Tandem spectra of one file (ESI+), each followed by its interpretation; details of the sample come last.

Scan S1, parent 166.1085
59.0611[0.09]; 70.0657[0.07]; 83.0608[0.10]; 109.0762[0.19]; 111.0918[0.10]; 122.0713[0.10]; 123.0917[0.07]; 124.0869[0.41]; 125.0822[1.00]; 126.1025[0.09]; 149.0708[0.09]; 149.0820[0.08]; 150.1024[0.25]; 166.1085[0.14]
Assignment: Composition C7H12N5+; not identified further. Estimated probability 0.97. RT 493 s.
Assigned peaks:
- m/z 59.0611 C2H7N2+
- m/z 70.0657 C4H8N+
- m/z 83.0608 C4H7N2+
- m/z 109.0762 C6H9N2+
- m/z 111.0918 C6H11N2+
- m/z 122.0713 C6H8N3+
- m/z 124.0869 C6H10N3+
- m/z 125.0822 C5H9N4+
- m/z 126.1025 C6H12N3+
- m/z 149.0820 C7H9N4+
- m/z 166.1085 precursor

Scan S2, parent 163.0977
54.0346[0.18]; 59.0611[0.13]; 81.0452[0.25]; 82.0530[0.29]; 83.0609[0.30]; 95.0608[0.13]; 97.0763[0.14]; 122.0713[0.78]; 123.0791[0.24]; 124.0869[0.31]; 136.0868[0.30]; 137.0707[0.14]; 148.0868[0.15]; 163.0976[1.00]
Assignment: Composition C8H11N4+; not identified further. Estimated probability 1.00. RT 494 s.
Assigned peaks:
- m/z 54.0346 C3H4N+
- m/z 59.0611 C2H7N2+
- m/z 81.0452 C4H5N2+
- m/z 83.0609 C4H7N2+
- m/z 95.0608 C5H7N2+
- m/z 97.0763 C5H9N2+
- m/z 122.0713 C6H8N3+
- m/z 123.0791 C6H9N3+•
- m/z 124.0869 C6H10N3+
- m/z 136.0868 C7H10N3+
- m/z 163.0976 precursor

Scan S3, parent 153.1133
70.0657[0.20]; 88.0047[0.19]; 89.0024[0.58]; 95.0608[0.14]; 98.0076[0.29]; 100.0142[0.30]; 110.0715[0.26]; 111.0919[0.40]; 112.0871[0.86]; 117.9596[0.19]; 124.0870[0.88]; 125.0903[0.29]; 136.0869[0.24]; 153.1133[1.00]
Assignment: Composition C7H13N4+; not identified further. Estimated probability 1.00. RT 495 s.
Assigned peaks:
- m/z 70.0657 C4H8N+
- m/z 95.0608 C5H7N2+
- m/z 110.0715 C5H8N3+
- m/z 111.0919 C6H11N2+
- m/z 112.0871 C5H10N3+
- m/z 124.0870 C6H10N3+
- m/z 136.0869 C7H10N3+
- m/z 153.1133 precursor

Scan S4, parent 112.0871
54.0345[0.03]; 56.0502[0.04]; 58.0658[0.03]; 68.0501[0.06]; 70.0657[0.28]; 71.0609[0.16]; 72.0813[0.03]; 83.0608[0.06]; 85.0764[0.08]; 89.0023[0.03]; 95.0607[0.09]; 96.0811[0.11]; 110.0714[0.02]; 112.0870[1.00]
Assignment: Composition C5H10N3+; not identified further. Estimated probability 1.00. RT 492 s.
Assigned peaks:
- m/z 54.0345 C3H4N+
- m/z 56.0502 C3H6N+
- m/z 58.0658 C3H8N+
- m/z 68.0501 C4H6N+
- m/z 70.0657 C4H8N+
- m/z 71.0609 C3H7N2+
- m/z 72.0813 C4H10N+
- m/z 83.0608 C4H7N2+
- m/z 85.0764 C4H9N2+
- m/z 95.0607 C5H7N2+
- m/z 112.0870 precursor

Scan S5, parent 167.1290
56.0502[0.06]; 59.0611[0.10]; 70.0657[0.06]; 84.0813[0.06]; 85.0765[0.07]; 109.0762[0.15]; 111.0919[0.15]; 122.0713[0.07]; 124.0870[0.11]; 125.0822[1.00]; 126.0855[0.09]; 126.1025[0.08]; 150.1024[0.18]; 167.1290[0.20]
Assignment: Composition C8H15N4+; not identified further. Estimated probability 1.00. RT 492 s.
Assigned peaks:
- m/z 56.0502 C3H6N+
- m/z 59.0611 C2H7N2+
- m/z 70.0657 C4H8N+
- m/z 84.0813 C5H10N+
- m/z 85.0765 C4H9N2+
- m/z 109.0762 C6H9N2+
- m/z 111.0919 C6H11N2+
- m/z 122.0713 C6H8N3+
- m/z 124.0870 C6H10N3+
- m/z 125.0822 C5H9N4+
- m/z 126.1025 C6H12N3+
- m/z 150.1024 C8H12N3+
- m/z 167.1290 precursor

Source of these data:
Acquired on: Q Exactive
Study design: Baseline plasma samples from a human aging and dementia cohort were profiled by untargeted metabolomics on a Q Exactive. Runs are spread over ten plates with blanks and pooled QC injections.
Run type: blank
Dataset: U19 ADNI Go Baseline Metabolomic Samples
